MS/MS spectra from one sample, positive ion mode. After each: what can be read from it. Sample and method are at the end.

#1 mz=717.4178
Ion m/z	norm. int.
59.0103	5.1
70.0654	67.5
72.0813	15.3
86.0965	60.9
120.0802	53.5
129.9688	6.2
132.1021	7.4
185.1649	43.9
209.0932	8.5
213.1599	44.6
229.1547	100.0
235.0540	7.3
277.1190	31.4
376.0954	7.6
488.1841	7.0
C36H57N6O9+; most likely C36H56N6O9 as [M+H]+. No structure assigned. Class: Polypeptides. (p = 0.98). It comes off at 3.7 min.
Peak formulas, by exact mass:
- m/z 70.0654 C4H8N+
- m/z 72.0813 C4H10N+
- m/z 86.0965 C5H12N+
- m/z 120.0802 C8H10N+
- m/z 132.1021 C6H14NO2+
- m/z 185.1649 C10H21N2O+
- m/z 213.1599 C11H21N2O2+
- m/z 229.1547 C11H21N2O3+

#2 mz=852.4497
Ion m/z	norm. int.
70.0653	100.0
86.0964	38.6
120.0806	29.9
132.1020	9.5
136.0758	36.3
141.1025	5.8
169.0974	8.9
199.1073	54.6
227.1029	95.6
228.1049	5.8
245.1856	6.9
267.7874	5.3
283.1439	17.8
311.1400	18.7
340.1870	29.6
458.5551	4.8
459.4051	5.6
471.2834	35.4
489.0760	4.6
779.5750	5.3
C43H62N7O11+; most likely C43H61N7O11 as [M+H]+. No structure assigned. (p = 0.92). It comes off at 3.8 min.
Peak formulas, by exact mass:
- m/z 70.0653 C4H8N+
- m/z 86.0964 C5H12N+
- m/z 120.0806 C8H10N+
- m/z 132.1020 C6H14NO2+
- m/z 136.0758 C8H10NO+
- m/z 141.1025 C7H13N2O+
- m/z 169.0974 C8H13N2O2+
- m/z 199.1073 C9H15N2O3+
- m/z 245.1856 C12H25N2O3+
- m/z 283.1439 C17H19N2O2+
- m/z 311.1400 C18H19N2O3+

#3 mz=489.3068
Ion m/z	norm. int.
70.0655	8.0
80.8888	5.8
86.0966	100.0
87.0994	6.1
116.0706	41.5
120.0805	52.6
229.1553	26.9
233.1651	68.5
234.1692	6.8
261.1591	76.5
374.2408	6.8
C26H41N4O5+; most likely C26H40N4O5 as [M+H]+. No structure assigned. Class: Polypeptides. (p = 0.99). It comes off at 3.9 min.
Peak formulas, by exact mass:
- m/z 70.0655 C4H8N+
- m/z 86.0966 C5H12N+
- m/z 116.0706 C5H10NO2+
- m/z 120.0805 C8H10N+
- m/z 229.1553 C11H21N2O3+
- m/z 233.1651 C14H21N2O+
- m/z 261.1591 C15H21N2O2+
Possible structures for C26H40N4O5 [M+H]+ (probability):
- CCC(C)C(N)C(=O)NC(Cc1ccccc1)C(=O)NC(C(=O)N1CCCC1C(=O)O)C(C)CC (in silico) 9%
- CCC(C)C(N)C(=O)NC(Cc1ccccc1)C(=O)NC(CC(C)C)C(=O)N1CCCC1C(=O)O (in silico) 3%
- CCC(C)C(NC(=O)C(Cc1ccccc1)NC(=O)C(N)CC(C)C)C(=O)N1CCCC1C(=O)O (in silico) 3%
- something else 85%

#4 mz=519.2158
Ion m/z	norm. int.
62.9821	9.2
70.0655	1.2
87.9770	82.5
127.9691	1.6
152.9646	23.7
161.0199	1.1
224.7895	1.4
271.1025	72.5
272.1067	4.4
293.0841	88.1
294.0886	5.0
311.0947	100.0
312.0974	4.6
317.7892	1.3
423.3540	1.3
No annotation. It comes off at 4.0 min.

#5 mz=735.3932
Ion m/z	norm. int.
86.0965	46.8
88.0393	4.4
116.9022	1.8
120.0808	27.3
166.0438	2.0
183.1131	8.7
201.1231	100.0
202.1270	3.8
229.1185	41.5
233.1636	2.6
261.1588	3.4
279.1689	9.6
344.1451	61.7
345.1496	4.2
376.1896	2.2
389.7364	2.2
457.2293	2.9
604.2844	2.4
Composition C35H55N6O11+; not identified further. Class: Polypeptides. (p = 0.99). It comes off at 4.0 min.
Peak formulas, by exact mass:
- m/z 86.0965 C5H12N+
- m/z 88.0393 C3H6NO2+
- m/z 120.0808 C8H10N+
- m/z 183.1131 C9H15N2O2+
- m/z 201.1231 C9H17N2O3+
- m/z 344.1451 C14H22N3O7+

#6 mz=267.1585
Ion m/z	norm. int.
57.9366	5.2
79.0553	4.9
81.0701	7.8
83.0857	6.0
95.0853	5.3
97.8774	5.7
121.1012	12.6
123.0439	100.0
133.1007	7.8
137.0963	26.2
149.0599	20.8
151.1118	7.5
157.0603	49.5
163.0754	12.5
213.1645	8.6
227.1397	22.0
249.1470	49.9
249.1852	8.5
C15H23O4+; most likely C15H22O4 as [M+H]+. No structure assigned. (p = 0.94). It comes off at 4.4 min.
Peak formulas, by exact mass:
- m/z 81.0701 C6H9+
- m/z 83.0857 C6H11+
- m/z 95.0853 C7H11+
- m/z 121.1012 C9H13+
- m/z 123.0439 C7H7O2+
- m/z 133.1007 C10H13+
- m/z 137.0963 C9H13O+
- m/z 149.0599 C9H9O2+
- m/z 151.1118 C10H15O+
- m/z 163.0754 C10H11O2+
Possible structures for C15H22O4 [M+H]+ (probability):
- O=C(O)CCCCCCCCc1ccc(O)c(O)c1 22%
- O=C(O)CCCCCCCCc1cc(O)cc(O)c1 (in silico) 3%
- something else 75%

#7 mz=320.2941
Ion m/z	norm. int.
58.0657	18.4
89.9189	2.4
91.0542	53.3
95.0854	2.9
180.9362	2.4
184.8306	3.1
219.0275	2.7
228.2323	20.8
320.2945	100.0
C21H38NO+; most likely C21H38NO as [M]+. No structure assigned. Class: Benzene and substituted derivatives. (p = 0.93). It comes off at 4.5 min.
Peak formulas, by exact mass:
- m/z 58.0657 C3H8N+
- m/z 91.0542 C7H7+
- m/z 95.0854 C7H11+
- m/z 228.2323 C14H30NO+ (loss of C7H8)
- m/z 320.2945 precursor
Possible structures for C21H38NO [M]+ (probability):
- benzyl-(12-hydroxydodecyl)-dimethylazanium, C[N+](C)(CCCCCCCCCCCCO)Cc1ccccc1 48%
- benzyl-(2-hydroxydodecyl)-dimethylazanium, CCCCCCCCCCC(O)C[N+](C)(C)Cc1ccccc1 12%
- benzyl-(11-hydroxydodecyl)-dimethylazanium, CC(O)CCCCCCCCCC[N+](C)(C)Cc1ccccc1 10%
- something else 30%

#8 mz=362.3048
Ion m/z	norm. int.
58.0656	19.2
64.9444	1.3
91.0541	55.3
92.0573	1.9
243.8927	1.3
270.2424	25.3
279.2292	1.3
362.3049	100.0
Composition C23H40NO2+; not identified further. Class: Benzene and substituted derivatives. (p = 1.00). It comes off at 5.1 min.
Peak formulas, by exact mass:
- m/z 58.0656 C3H8N+
- m/z 91.0541 C7H7+
- m/z 270.2424 C16H32NO2+ (loss of C7H8)
- m/z 362.3049 precursor

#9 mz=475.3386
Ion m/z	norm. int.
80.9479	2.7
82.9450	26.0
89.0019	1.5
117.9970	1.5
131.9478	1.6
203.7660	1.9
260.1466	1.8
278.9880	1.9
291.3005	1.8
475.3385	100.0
Unassigned. It comes off at 5.1 min.

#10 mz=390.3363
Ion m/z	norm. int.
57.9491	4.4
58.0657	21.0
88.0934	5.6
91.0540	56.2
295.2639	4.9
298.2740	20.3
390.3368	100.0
C25H44NO2+; most likely C25H44NO2 as [M]+. No structure assigned. Class: Benzene and substituted derivatives. (p = 0.95). It comes off at 5.6 min.
Peak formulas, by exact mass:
- m/z 58.0657 C3H8N+
- m/z 91.0540 C7H7+
- m/z 295.2639 C19H35O2+ (loss of C6H9N)
- m/z 298.2740 C18H36NO2+ (loss of C7H8)
- m/z 390.3368 precursor
Possible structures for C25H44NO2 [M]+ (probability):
- C[N+](C)(CCCCCCCCCCCCCCCC(=O)O)Cc1ccccc1 (in silico) 20%
- COC(=O)CCCCCCCCCCCCCC[N+](C)(C)Cc1ccccc1 (in silico) 3%
- something else 77%

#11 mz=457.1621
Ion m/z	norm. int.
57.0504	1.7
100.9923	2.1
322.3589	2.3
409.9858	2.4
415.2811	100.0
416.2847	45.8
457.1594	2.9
Unassigned. It comes off at 5.7 min.

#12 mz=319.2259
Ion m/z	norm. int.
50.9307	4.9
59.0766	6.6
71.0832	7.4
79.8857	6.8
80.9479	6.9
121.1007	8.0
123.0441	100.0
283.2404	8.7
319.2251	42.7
Composition C20H31O3+; not identified further. (p = 0.96). It comes off at 6.0 min.
Peak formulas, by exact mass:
- m/z 121.1007 C9H13+
- m/z 123.0441 C7H7O2+
- m/z 319.2251 precursor
Possible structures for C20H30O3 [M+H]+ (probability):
- CCCCCc1cc(O)c2c(c1)OC(C)(C)C1CCC(O)CC21 9%
- 1-(3,4-dihydroxyphenyl)tetradec-4-en-3-one, CCCCCCCCCC=CC(=O)CCc1ccc(O)c(O)c1 5%
- something else 86%

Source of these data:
Organism or sample type: Rattus
Acquired on: Q Exactive
Preparation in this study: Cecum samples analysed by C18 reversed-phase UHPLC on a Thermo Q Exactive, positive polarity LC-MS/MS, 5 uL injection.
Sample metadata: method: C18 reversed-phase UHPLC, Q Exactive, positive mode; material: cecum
Project: SEED - Rat Cecum
Keywords: SEED, CMI, rat, cecum
